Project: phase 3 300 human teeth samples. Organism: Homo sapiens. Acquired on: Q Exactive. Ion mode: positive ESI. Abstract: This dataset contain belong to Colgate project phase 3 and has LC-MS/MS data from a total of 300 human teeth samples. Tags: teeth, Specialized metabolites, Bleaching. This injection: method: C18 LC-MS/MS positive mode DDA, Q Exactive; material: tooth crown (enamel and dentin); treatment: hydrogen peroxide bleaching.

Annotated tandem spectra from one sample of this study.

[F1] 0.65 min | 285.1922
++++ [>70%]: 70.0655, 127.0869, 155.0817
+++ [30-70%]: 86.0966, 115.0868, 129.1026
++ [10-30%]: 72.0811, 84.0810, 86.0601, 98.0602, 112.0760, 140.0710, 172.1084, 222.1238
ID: Ion C13H25N4O3+, likely [M+H]+ of C13H24N4O3; structure open.
Annotated peaks: 70.0655 C4H8N+ | 72.0811 C4H10N+ | 84.0810 C5H10N+ | 86.0601 C4H8NO+ | 86.0966 C5H12N+ | 98.0602 C5H8NO+ | 112.0760 C6H10NO+ | 115.0868 C5H11N2O+ | 127.0869 C6H11N2O+ | 129.1026 C6H13N2O+ | 140.0710 C7H10NO2+ | 155.0817 C7H11N2O2+ | 172.1084 C7H14N3O2+ | 222.1238 C11H16N3O2+ (C2H9NO lost)

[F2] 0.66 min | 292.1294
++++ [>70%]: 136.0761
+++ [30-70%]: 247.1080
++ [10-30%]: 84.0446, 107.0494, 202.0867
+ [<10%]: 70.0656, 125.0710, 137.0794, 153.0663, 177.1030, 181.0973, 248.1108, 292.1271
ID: Best ion formula, uncertain: C14H18N3O4+.
Annotated peaks: 84.0446 C4H6NO+ | 107.0494 C7H7O+ | 136.0761 C8H10NO+ | 153.0663 C7H9N2O2+ | 202.0867 C12H12NO2+ (C2H6N2O2 lost) | 247.1080 C13H15N2O3+ (CH3NO lost) | 292.1271 C14H18N3O4+ (precursor)

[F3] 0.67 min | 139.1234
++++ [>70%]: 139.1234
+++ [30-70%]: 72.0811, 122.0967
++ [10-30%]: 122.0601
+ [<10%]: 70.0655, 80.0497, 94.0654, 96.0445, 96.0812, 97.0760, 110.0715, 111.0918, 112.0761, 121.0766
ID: Ion formula C8H15N2+; adduct and structure open.
Chance of each structure for C8H14N2 [M+H]+: 4-pyrrol-1-ylbutan-1-amine, NCCCCn1cccc1, p=25% | other, p=75%
Annotated peaks: 70.0655 C4H8N+ (C4H7N lost) | 72.0811 C4H10N+ (C4H5N lost) | 80.0497 C5H6N+ (C3H9N lost) | 94.0654 C6H8N+ (C2H7N lost) | 96.0812 C6H10N+ (C2H5N lost) | 97.0760 C5H9N2+ (C3H6 lost) | 111.0918 C6H11N2+ (C2H4 lost) | 122.0967 C8H12N+ (NH3 lost) | 139.1234 C8H15N2+ (precursor)

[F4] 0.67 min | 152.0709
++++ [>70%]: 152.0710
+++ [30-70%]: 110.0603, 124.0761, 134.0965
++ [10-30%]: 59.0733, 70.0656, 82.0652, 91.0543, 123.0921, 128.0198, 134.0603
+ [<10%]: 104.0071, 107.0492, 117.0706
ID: Ion formula C8H10NO2+; adduct and structure open.
Chance of each structure for C8H9NO2 [M+H]+: Acetaminophen, CC(=O)Nc1ccc(O)cc1, p=30% | other, p=70%
Annotated peaks: 70.0656 C4H8N+ (C4H2O2 lost) | 82.0652 C5H8N+ (C3H2O2 lost) | 91.0543 C7H7+ (CH3NO2 lost) | 107.0492 C7H7O+ (CH3NO lost) | 110.0603 C6H8NO+ (C2H2O lost) | 124.0761 C7H10NO+ (CO lost) | 134.0603 C8H8NO+ (H2O lost) | 152.0710 C8H10NO2+ (precursor)

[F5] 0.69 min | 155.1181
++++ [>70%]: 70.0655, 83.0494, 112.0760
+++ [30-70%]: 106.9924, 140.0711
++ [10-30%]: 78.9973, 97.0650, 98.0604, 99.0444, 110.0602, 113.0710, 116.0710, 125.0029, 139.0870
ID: Ion formula C8H15N2O+; adduct and structure open.
Annotated peaks: 70.0655 C4H8N+ (C4H7NO lost) | 83.0494 C5H7O+ (C3H8N2 lost) | 97.0650 C6H9O+ (C2H6N2 lost) | 98.0604 C5H8NO+ (C3H7N lost) | 110.0602 C6H8NO+ (C2H7N lost) | 112.0760 C6H10NO+ (C2H5N lost) | 113.0710 C5H9N2O+ (C3H6 lost) | 139.0870 C7H11N2O+ (CH4 lost)

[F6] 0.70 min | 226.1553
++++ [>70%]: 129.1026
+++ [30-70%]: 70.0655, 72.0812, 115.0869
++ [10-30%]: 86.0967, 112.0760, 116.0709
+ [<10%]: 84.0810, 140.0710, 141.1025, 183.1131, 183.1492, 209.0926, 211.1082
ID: Ion formula C11H20N3O2+; adduct and structure open.
Annotated peaks: 70.0655 C4H8N+ | 72.0812 C4H10N+ | 86.0967 C5H12N+ | 112.0760 C6H10NO+ | 115.0869 C5H11N2O+ | 116.0709 C5H10NO2+ | 129.1026 C6H13N2O+ (C5H7NO lost) | 140.0710 C7H10NO2+ (C4H10N2 lost) | 183.1131 C9H15N2O2+ (C2H5N lost) | 183.1492 C10H19N2O+ (HNCO lost)

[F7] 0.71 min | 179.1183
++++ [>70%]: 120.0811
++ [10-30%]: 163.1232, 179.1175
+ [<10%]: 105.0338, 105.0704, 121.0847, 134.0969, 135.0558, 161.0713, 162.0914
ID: Ion formula C10H15N2O+; adduct and structure open.
Annotated peaks: 105.0338 C7H5O+ (C3H10N2 lost) | 120.0811 C8H10N+ (C2H5NO lost) | 134.0969 C9H12N+ (CH3NO lost) | 135.0558 C7H7N2O+ (C3H8 lost) | 162.0914 C10H12NO+ (NH3 lost) | 179.1175 C10H15N2O+ (precursor)

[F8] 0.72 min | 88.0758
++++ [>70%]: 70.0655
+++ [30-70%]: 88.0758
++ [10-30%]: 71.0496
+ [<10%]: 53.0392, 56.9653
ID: Ion C4H10NO+, likely [M+H]+ of C4H9NO; structure open.
Chance of each structure for C4H9NO [M+H]+: 3-aminobut-3-en-2-ol, C=C(N)C(C)O, p=12% | 1-aminobut-3-en-1-ol, C=CCC(N)O, p=4% | 2-methylazetidin-2-ol, CC1(O)CCN1, p=4% | other, p=80%
Annotated peaks: 53.0392 C4H5+ (H2O + NH3 lost) | 70.0655 C4H8N+ (H2O lost) | 71.0496 C4H7O+ (NH3 lost) | 88.0758 C4H10NO+ (precursor)

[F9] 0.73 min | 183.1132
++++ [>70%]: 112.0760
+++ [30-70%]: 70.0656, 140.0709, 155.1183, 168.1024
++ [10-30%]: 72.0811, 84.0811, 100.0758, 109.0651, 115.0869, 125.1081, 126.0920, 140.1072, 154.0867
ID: Best ion formula, uncertain: C9H15N2O2+.
Annotated peaks: 70.0656 C4H8N+ | 72.0811 C4H10N+ | 84.0811 C5H10N+ (C4H5NO2 lost) | 100.0758 C5H10NO+ (C4H5NO lost) | 109.0651 C7H9O+ (C2H6N2O lost) | 112.0760 C6H10NO+ (C3H5NO lost) | 115.0869 C5H11N2O+ (C4H4O lost) | 125.1081 C7H13N2+ (C2H2O2 lost) | 126.0920 C7H12NO+ (C2H3NO lost) | 140.0709 C7H10NO2+ (C2H5N lost) | 140.1072 C8H14NO+ (HNCO lost) | 154.0867 C8H12NO2+ (CH3N lost) | 155.1183 C8H15N2O+ (CO lost)

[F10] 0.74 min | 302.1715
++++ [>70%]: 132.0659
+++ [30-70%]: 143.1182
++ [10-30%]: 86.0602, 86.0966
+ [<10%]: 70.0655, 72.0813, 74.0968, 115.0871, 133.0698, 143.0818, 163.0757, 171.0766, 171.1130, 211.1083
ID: Ion C13H24N3O5+, likely [M+H]+ of C13H23N3O5; structure open. Class: Carboxylic acids and derivatives.
Chance of each structure for C13H23N3O5 [M+H]+: CC(C)CC(NC(=O)CN)C(=O)N1CC(O)CC1C(=O)O, p=27% | CCC(C)C(NC(=O)CN)C(=O)N1CC(O)CC1C(=O)O (in silico), p=6% | other, p=67%
Annotated peaks: 70.0655 C4H8N+ | 86.0602 C4H8NO+ | 86.0966 C5H12N+ | 132.0659 C5H10NO3+ | 143.1182 C7H15N2O+ | 171.0766 C7H11N2O3+ | 171.1130 C8H15N2O2+

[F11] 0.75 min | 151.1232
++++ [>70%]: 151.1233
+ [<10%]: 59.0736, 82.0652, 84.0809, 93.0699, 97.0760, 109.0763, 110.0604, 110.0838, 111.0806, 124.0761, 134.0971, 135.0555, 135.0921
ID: Ion formula C9H15N2+; adduct and structure open.
Annotated peaks: 82.0652 C5H8N+ (C4H7N lost) | 84.0809 C5H10N+ (C4H5N lost) | 93.0699 C7H9+ (C2H6N2 lost) | 97.0760 C5H9N2+ (C4H6 lost) | 109.0763 C6H9N2+ (C3H6 lost) | 134.0971 C9H12N+ (NH3 lost) | 135.0921 C8H11N2+ (CH4 lost) | 151.1233 C9H15N2+ (precursor)

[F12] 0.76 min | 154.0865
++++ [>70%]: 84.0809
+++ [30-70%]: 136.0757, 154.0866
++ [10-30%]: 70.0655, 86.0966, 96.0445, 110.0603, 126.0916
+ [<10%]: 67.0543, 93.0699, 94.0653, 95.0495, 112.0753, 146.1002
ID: Ion formula C8H12NO2+; adduct and structure open.
Annotated peaks: 67.0543 C5H7+ (C3H5NO2 lost) | 70.0655 C4H8N+ (C4H4O2 lost) | 84.0809 C5H10N+ (C3H2O2 lost) | 93.0699 C7H9+ (CH3NO2 lost) | 94.0653 C6H8N+ (C2H4O2 lost) | 95.0495 C6H7O+ (C2H5NO lost) | 96.0445 C5H6NO+ (C3H6O lost) | 110.0603 C6H8NO+ (C2H4O lost) | 112.0753 C6H10NO+ (C2H2O lost) | 126.0916 C7H12NO+ (CO lost) | 136.0757 C8H10NO+ (H2O lost) | 154.0866 C8H12NO2+ (precursor)

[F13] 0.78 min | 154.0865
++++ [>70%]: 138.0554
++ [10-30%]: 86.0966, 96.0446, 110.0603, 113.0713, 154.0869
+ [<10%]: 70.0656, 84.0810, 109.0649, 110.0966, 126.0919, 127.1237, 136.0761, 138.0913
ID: Ion formula C8H12NO2+; adduct and structure open.
Annotated peaks: 70.0656 C4H8N+ (C4H4O2 lost) | 84.0810 C5H10N+ (C3H2O2 lost) | 96.0446 C5H6NO+ (C3H6O lost) | 110.0603 C6H8NO+ (C2H4O lost) | 126.0919 C7H12NO+ (CO lost) | 136.0761 C8H10NO+ (H2O lost) | 138.0554 C7H8NO2+ (CH4 lost) | 154.0869 C8H12NO2+ (precursor)

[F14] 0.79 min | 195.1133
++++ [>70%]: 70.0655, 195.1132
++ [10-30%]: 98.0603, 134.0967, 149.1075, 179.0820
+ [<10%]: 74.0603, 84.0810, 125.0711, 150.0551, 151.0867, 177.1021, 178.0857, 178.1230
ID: Ion formula C10H15N2O2+; adduct and structure open.
Annotated peaks: 70.0655 C4H8N+ | 74.0603 C3H8NO+ | 84.0810 C5H10N+ | 98.0603 C5H8NO+ (C5H7NO lost) | 125.0711 C6H9N2O+ (C4H6O lost) | 134.0967 C9H12N+ (CH3NO2 lost) | 149.1075 C9H13N2+ (CH2O2 lost) | 150.0551 C8H8NO2+ (C2H7N lost) | 151.0867 C8H11N2O+ (C2H4O lost) | 177.1021 C10H13N2O+ (H2O lost) | 178.0857 C10H12NO2+ (NH3 lost) | 179.0820 C9H11N2O2+ (CH4 lost) | 195.1132 C10H15N2O2+ (precursor)

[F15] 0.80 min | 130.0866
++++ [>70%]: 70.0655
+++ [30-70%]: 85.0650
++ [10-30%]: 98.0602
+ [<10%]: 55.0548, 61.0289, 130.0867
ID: Ion formula C6H12NO2+; adduct and structure open. Possibly formed in the source.
Annotated peaks: 55.0548 C4H7+ (C2H5NO2 lost) | 70.0655 C4H8N+ (C2H4O2 lost) | 85.0650 C5H9O+ (CH3NO lost) | 98.0602 C5H8NO+ (CH4O lost) | 130.0867 C6H12NO2+ (precursor)

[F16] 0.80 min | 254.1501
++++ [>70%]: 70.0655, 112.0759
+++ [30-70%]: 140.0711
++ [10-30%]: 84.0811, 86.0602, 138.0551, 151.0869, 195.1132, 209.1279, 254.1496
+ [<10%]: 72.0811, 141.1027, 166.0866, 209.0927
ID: Ion C12H20N3O3+, likely [M+H]+ of C12H19N3O3; structure open.
Chance of each structure for C12H19N3O3 [M+H]+: CC(=O)N1CCCC1C(=O)N1CCCC1C(N)=O, p=49% | CC=C(NC(=O)C1CCCN1C(C)=O)C(=O)NC, p=3% | other, p=48%
Annotated peaks: 70.0655 C4H8N+ | 72.0811 C4H10N+ | 84.0811 C5H10N+ | 86.0602 C4H8NO+ | 112.0759 C6H10NO+ | 138.0551 C7H8NO2+ | 140.0711 C7H10NO2+ | 141.1027 C7H13N2O+ | 151.0869 C8H11N2O+ | 166.0866 C9H12NO2+ (C3H8N2O lost) | 195.1132 C10H15N2O2+ (C2H5NO lost) | 209.0927 C10H13N2O3+ (C2H7N lost) | 254.1496 C12H20N3O3+ (precursor)

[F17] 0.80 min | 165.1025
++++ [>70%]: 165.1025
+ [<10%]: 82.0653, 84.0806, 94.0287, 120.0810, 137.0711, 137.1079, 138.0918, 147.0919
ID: Ion formula C9H13N2O+; adduct and structure open.
Annotated peaks: 82.0653 C5H8N+ (C4H5NO lost) | 84.0806 C5H10N+ (C4H3NO lost) | 94.0287 C5H4NO+ (C4H9N lost) | 120.0810 C8H10N+ (CH3NO lost) | 137.0711 C7H9N2O+ (C2H4 lost) | 137.1079 C8H13N2+ (CO lost) | 138.0918 C8H12NO+ (HCN lost) | 147.0919 C9H11N2+ (H2O lost) | 165.1025 C9H13N2O+ (precursor)

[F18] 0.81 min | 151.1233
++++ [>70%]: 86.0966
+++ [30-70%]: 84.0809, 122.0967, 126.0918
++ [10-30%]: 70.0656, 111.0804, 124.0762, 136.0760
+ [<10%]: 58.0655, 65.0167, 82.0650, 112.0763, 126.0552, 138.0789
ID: Ion formula C9H15N2+; adduct and structure open.
Annotated peaks: 58.0655 C3H8N+ (C6H7N lost) | 70.0656 C4H8N+ (C5H7N lost) | 82.0650 C5H8N+ (C4H7N lost) | 84.0809 C5H10N+ (C4H5N lost) | 86.0966 C5H12N+ (C4H3N lost) | 122.0967 C8H12N+ (CH3N lost)

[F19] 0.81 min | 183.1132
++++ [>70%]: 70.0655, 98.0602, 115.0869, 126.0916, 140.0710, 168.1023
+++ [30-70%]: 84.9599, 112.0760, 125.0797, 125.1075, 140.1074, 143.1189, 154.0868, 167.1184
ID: Best ion formula, uncertain: C9H15N2O2+.
Annotated peaks: 70.0655 C4H8N+ | 98.0602 C5H8NO+ (C4H7NO lost) | 112.0760 C6H10NO+ (C3H5NO lost) | 115.0869 C5H11N2O+ (C4H4O lost) | 125.1075 C7H13N2+ (C2H2O2 lost) | 126.0916 C7H12NO+ (C2H3NO lost) | 140.0710 C7H10NO2+ (C2H5N lost) | 140.1074 C8H14NO+ (HNCO lost) | 154.0868 C8H12NO2+ (CH3N lost)

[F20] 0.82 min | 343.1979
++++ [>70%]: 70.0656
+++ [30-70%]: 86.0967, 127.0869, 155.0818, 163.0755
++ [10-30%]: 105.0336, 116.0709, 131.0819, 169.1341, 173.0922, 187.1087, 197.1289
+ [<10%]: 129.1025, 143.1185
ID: Ion C15H27N4O5+, likely [M+H]+ of C15H26N4O5; structure open. Class: Polypeptides.
Annotated peaks: 70.0656 C4H8N+ | 86.0967 C5H12N+ | 105.0336 C7H5O+ | 116.0709 C5H10NO2+ | 127.0869 C6H11N2O+ | 129.1025 C6H13N2O+ | 131.0819 C5H11N2O2+ | 143.1185 C7H15N2O+ | 155.0818 C7H11N2O2+ | 163.0755 C10H11O2+ | 169.1341 C9H17N2O+ | 173.0922 C7H13N2O3+ | 187.1087 C8H15N2O3+ | 197.1289 C10H17N2O2+

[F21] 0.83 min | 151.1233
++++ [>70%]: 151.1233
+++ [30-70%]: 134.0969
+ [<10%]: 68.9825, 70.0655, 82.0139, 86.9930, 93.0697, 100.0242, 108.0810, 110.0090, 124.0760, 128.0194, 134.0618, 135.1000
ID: Ion formula C9H15N2+; adduct and structure open.
Annotated peaks: 70.0655 C4H8N+ (C5H7N lost) | 93.0697 C7H9+ (C2H6N2 lost) | 108.0810 C7H10N+ (C2H5N lost) | 134.0969 C9H12N+ (NH3 lost) | 151.1233 C9H15N2+ (precursor)

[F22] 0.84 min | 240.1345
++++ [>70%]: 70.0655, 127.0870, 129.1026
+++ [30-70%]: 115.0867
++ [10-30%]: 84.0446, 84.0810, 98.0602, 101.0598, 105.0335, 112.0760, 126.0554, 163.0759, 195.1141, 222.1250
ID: Ion C11H18N3O3+, likely [M+H]+ of C11H17N3O3; structure open.
Chance of each structure for C11H17N3O3 [M+H]+: O=C1CCC(C(=O)NCC(=O)N2CCCC2)N1, p=20% | other, p=80%
Annotated peaks: 70.0655 C4H8N+ | 84.0446 C4H6NO+ | 84.0810 C5H10N+ | 98.0602 C5H8NO+ | 101.0598 C5H9O2+ | 105.0335 C7H5O+ | 112.0760 C6H10NO+ | 115.0867 C5H11N2O+ | 126.0554 C6H8NO2+ | 127.0870 C6H11N2O+ | 129.1026 C6H13N2O+ | 163.0759 C10H11O2+ (CH7N3O lost) | 195.1141 C10H15N2O2+ (CH3NO lost) | 222.1250 C11H16N3O2+ (H2O lost)

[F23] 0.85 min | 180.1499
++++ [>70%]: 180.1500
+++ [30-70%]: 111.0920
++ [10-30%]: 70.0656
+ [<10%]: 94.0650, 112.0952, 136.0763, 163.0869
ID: Ion formula C10H18N3+; adduct and structure open.
Annotated peaks: 70.0656 C4H8N+ | 111.0920 C6H11N2+ (C4H7N lost) | 180.1500 C10H18N3+ (precursor)

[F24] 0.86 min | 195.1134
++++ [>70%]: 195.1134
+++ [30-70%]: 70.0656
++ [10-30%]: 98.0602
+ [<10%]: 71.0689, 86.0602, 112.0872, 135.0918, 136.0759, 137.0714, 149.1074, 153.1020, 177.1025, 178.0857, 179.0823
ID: Ion formula C10H15N2O2+; adduct and structure open.
Annotated peaks: 70.0656 C4H8N+ | 98.0602 C5H8NO+ (C5H7NO lost) | 149.1074 C9H13N2+ (CH2O2 lost) | 178.0857 C10H12NO2+ (NH3 lost) | 179.0823 C9H11N2O2+ (CH4 lost) | 195.1134 C10H15N2O2+ (precursor)

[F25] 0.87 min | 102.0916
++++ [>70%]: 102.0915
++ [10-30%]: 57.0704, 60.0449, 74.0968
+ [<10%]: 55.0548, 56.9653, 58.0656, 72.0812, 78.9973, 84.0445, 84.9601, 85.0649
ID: Ion formula C5H12NO+; adduct and structure open.
Annotated peaks: 55.0548 C4H7+ (CH5NO lost) | 57.0704 C4H9+ (CH3NO lost) | 58.0656 C3H8N+ (C2H4O lost) | 60.0449 C2H6NO+ (C3H6 lost) | 72.0812 C4H10N+ (CH2O lost) | 74.0968 C4H12N+ (CO lost) | 85.0649 C5H9O+ (NH3 lost) | 102.0915 C5H12NO+ (precursor)

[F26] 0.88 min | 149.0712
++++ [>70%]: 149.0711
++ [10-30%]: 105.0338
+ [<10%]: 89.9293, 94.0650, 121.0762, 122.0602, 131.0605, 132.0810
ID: Ion formula C8H9N2O+; adduct and structure open.
Annotated peaks: 94.0650 C6H8N+ (C2HNO lost) | 105.0338 C7H5O+ (CH4N2 lost) | 121.0762 C7H9N2+ (CO lost) | 122.0602 C7H8NO+ (HCN lost) | 131.0605 C8H7N2+ (H2O lost) | 149.0711 C8H9N2O+ (precursor)

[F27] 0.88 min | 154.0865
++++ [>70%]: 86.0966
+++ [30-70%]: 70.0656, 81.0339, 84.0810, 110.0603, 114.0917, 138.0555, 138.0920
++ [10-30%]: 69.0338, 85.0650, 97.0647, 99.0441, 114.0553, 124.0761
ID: Ion formula C8H12NO2+; adduct and structure open.
Annotated peaks: 69.0338 C4H5O+ (C4H7NO lost) | 70.0656 C4H8N+ (C4H4O2 lost) | 81.0339 C5H5O+ (C3H7NO lost) | 84.0810 C5H10N+ (C3H2O2 lost) | 85.0650 C5H9O+ (C3H3NO lost) | 97.0647 C6H9O+ (C2H3NO lost) | 99.0441 C5H7O2+ (C3H5N lost) | 110.0603 C6H8NO+ (C2H4O lost) | 114.0553 C5H8NO2+ (C3H4 lost) | 124.0761 C7H10NO+ (CH2O lost) | 138.0555 C7H8NO2+ (CH4 lost)

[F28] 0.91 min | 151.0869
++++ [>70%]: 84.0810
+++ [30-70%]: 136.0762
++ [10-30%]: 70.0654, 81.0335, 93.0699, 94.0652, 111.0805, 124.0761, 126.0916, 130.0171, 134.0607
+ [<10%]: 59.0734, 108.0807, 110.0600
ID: Ion formula C8H11N2O+; adduct and structure open.
Annotated peaks: 70.0654 C4H8N+ (C4H3NO lost) | 81.0335 C5H5O+ (C3H6N2 lost) | 84.0810 C5H10N+ (C3HNO lost) | 93.0699 C7H9+ (CH2N2O lost) | 94.0652 C6H8N+ (C2H3NO lost) | 108.0807 C7H10N+ (HNCO lost) | 110.0600 C6H8NO+ (C2H3N lost) | 111.0805 C7H11O+ (CN2 lost) | 124.0761 C7H10NO+ (HCN lost) | 134.0607 C8H8NO+ (NH3 lost)

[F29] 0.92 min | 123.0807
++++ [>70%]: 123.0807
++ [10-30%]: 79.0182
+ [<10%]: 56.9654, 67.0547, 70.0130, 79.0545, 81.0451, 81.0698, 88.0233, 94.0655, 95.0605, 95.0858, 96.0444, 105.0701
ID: Ion C8H11O+, likely [M+H]+ of C8H10O; structure open.
Annotated peaks: 67.0547 C5H7+ (C3H4O lost) | 79.0182 C5H3O+ (C3H8 lost) | 79.0545 C6H7+ (C2H4O lost) | 81.0698 C6H9+ (C2H2O lost) | 95.0858 C7H11+ (CO lost) | 105.0701 C8H9+ (H2O lost) | 123.0807 C8H11O+ (precursor)

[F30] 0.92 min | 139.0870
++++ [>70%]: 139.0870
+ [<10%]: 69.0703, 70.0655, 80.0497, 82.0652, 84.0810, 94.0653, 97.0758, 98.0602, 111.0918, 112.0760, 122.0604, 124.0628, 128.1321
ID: Ion formula C7H11N2O+; adduct and structure open. Possibly formed in the source.
Annotated peaks: 69.0703 C5H9+ (C2H2N2O lost) | 70.0655 C4H8N+ (C3H3NO lost) | 80.0497 C5H6N+ (C2H5NO lost) | 82.0652 C5H8N+ (C2H3NO lost) | 84.0810 C5H10N+ (C2HNO lost) | 94.0653 C6H8N+ (CH3NO lost) | 97.0758 C5H9N2+ (C2H2O lost) | 98.0602 C5H8NO+ (C2H3N lost) | 111.0918 C6H11N2+ (CO lost) | 112.0760 C6H10NO+ (HCN lost) | 122.0604 C7H8NO+ (NH3 lost) | 124.0628 C6H8N2O+• | 139.0870 C7H11N2O+ (precursor)

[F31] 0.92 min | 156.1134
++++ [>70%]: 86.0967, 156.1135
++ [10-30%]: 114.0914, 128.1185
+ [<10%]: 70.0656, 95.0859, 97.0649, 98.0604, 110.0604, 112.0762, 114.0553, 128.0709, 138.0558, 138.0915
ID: Ion C7H14N3O+, likely [M+H]+ of C7H13N3O; structure open.
Chance of each structure for C7H13N3O [M+H]+: 2-amino-4-(2-methylpropyl)-1,4-dihydroimidazol-5-one, CC(C)CC1N=C(N)NC1=O, p=23% | 2-amino-4-butyl-1,4-dihydroimidazol-5-one, CCCCC1N=C(N)NC1=O, p=8% | 4-imino-5-(2-methylpropyl)imidazolidin-2-one, CC(C)CC1NC(=O)NC1=N, p=4% | other, p=65%
Annotated peaks: 86.0967 C5H12N+ (C2H2N2O lost) | 110.0604 C6H8NO+ (CH6N2 lost) | 114.0914 C6H12NO+ (CH2N2 lost) | 128.1185 C6H14N3+ (CO lost) | 156.1135 C7H14N3O+ (precursor)

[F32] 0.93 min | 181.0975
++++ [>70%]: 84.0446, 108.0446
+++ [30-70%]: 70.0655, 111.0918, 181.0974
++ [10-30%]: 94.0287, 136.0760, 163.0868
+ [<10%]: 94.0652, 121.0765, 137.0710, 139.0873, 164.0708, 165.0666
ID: Ion formula C9H13N2O2+; adduct and structure open.
Annotated peaks: 70.0655 C4H8N+ | 84.0446 C4H6NO+ (C5H7NO lost) | 94.0287 C5H4NO+ (C4H9NO lost) | 94.0652 C6H8N+ (C3H5NO2 lost) | 108.0446 C6H6NO+ (C3H7NO lost) | 111.0918 C6H11N2+ (C3H2O2 lost) | 121.0765 C7H9N2+ (C2H4O2 lost) | 136.0760 C8H10NO+ (CH3NO lost) | 137.0710 C7H9N2O+ (C2H4O lost) | 139.0873 C7H11N2O+ (C2H2O lost) | 163.0868 C9H11N2O+ (H2O lost) | 164.0708 C9H10NO2+ (NH3 lost) | 165.0666 C8H9N2O2+ (CH4 lost) | 181.0974 C9H13N2O2+ (precursor)

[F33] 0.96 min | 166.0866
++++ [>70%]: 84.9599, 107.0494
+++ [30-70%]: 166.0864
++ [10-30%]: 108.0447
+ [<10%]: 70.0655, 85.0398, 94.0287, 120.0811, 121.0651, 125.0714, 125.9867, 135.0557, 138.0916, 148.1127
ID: Ion formula C9H12NO2+; adduct and structure open.
Annotated peaks: 70.0655 C4H8N+ (C5H4O2 lost) | 94.0287 C5H4NO+ (C4H8O lost) | 107.0494 C7H7O+ (C2H5NO lost) | 108.0447 C6H6NO+ (C3H6O lost) | 120.0811 C8H10N+ (CH2O2 lost) | 121.0651 C8H9O+ (CH3NO lost) | 138.0916 C8H12NO+ (CO lost) | 166.0864 C9H12NO2+ (precursor)
